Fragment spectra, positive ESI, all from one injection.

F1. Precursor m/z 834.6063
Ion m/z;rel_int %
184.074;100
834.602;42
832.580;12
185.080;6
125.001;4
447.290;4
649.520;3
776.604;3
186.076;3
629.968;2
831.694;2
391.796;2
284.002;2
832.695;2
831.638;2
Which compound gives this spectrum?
[M+H]+ of PC 40:6, C48H84NO8P. (p = 0.93). It comes off at 12.7 min.
Peak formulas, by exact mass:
  125.001 C2H6O4P+
  834.602 precursor

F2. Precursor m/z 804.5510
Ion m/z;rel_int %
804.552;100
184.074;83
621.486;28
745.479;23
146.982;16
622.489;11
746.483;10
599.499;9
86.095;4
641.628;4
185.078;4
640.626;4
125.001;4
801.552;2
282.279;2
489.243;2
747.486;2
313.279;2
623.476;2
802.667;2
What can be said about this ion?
Composition C44H80NNaO8P+; not identified further. Likely class: Glycerophospholipids. (p = 0.98). It comes off at 10.7 min.
Peak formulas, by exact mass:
  86.095 C5H12N+
  146.982 C2H5NaO4P+
  745.479 C41H71NaO8P+ (C3H9N lost)
  804.552 precursor

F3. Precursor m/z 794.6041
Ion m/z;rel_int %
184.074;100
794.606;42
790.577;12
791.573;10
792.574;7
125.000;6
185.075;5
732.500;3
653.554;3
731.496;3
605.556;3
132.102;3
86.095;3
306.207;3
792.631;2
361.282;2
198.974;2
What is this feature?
Lipid: PC O-38:5 (C46H84NO7P, [M+H]+). Only the total of carbons and double bonds is known. It comes off at 12.6 min.
Peak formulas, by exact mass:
  125.000 C2H6O4P+
  794.606 precursor

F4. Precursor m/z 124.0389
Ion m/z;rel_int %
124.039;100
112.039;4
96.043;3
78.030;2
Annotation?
Ion C6H6NO2+, likely [M+H]+ of C6H5NO2; structure open. (p = 0.98). It comes off at 5.3 min.
Candidates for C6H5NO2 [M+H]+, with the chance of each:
  Picolinic acid, O=C(O)c1ccccn1, p=0.43
  pyridin-4-yl formate, O=COc1ccncc1, p=0.07
  3-hydroxypyridine-2-carbaldehyde, O=Cc1ncccc1O, p=0.07
  not listed, p=0.43
Peak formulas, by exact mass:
  96.043 C5H6NO+ (CO lost)
  124.039 precursor

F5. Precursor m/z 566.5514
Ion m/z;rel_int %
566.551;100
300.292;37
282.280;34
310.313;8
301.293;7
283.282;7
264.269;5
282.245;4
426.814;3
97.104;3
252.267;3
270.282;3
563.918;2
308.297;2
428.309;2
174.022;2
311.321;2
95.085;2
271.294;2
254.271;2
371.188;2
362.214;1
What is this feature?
Composition C36H72NO3+; not identified further. (p = 1.00). It comes off at 10.3 min.
Peak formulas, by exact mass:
  95.085 C7H11+
  252.267 C17H34N+
  264.269 C18H34N+
  270.282 C17H36NO+
  282.245 C17H32NO2+
  282.280 C18H36NO+
  300.292 C18H38NO2+
  308.297 C20H38NO+
  310.313 C20H40NO+
  566.551 precursor

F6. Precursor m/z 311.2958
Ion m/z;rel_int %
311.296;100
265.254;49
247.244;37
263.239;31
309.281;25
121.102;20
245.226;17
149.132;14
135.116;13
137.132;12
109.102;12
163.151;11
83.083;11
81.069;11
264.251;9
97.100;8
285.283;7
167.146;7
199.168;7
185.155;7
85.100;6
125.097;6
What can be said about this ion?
Composition C20H39O2+; not identified further. Likely class: Fatty Acyls. May be an in-source fragment. (p = 1.00). It comes off at 0.8 min.
Peak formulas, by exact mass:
  81.069 C6H9+
  85.100 C6H13+
  97.100 C7H13+
  109.102 C8H13+
  121.102 C9H13+
  125.097 C8H13O+
  135.116 C10H15+
  137.132 C10H17+
  149.132 C11H17+
  185.155 C11H21O2+
  199.168 C12H23O2+
  245.226 C18H29+ (C2H10O2 lost)
  247.244 C18H31+ (C2H8O2 lost)
  263.239 C18H31O+ (C2H8O lost)
  265.254 C18H33O+ (C2H6O lost)
  311.296 precursor

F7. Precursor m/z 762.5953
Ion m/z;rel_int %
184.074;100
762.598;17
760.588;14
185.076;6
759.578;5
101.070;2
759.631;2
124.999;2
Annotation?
[M+H]+ of PC 34:0, C42H84NO8P. (p = 0.91). It comes off at 10.9 min.

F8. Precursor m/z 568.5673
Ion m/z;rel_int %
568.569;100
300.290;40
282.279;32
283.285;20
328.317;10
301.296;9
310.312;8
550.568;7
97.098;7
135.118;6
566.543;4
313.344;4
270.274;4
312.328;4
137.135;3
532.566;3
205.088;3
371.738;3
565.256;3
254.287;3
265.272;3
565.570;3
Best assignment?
Composition C36H74NO3+; not identified further. (p = 0.92). It comes off at 14.0 min.
Peak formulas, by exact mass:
  135.118 C10H15+
  282.279 C18H36NO+
  300.290 C18H38NO2+
  310.312 C20H40NO+
  312.328 C20H42NO+
  313.344 C21H45O+
  568.569 precursor

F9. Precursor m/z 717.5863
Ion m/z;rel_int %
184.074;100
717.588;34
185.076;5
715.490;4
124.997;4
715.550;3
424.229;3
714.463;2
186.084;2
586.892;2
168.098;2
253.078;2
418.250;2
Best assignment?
Level 3: SM 35:1;O2 | C40H81N2O6P | [M+H]+. Only the total of carbons and double bonds is known. It comes off at 10.7 min.

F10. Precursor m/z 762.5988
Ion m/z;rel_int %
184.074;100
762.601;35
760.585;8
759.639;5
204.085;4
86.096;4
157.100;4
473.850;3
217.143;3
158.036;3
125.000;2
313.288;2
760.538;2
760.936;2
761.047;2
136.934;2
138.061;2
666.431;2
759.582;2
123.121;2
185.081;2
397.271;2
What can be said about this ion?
Lipid: PC 34:0 (C42H84NO8P, [M+H]+). Sum composition; the individual chains are not resolved. It comes off at 10.2 min.
Peak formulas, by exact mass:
  86.096 C5H12N+
  157.100 C12H13+
  204.085 C8H14NO5+
  762.601 precursor

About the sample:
Acquired on: maXis
Study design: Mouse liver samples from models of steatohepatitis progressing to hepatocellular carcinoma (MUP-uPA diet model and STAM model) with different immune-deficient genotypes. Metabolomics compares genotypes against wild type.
Sample metadata: run type: blank
Dataset: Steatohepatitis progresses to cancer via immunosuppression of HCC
Tags: HCC, NAFLD, NASH
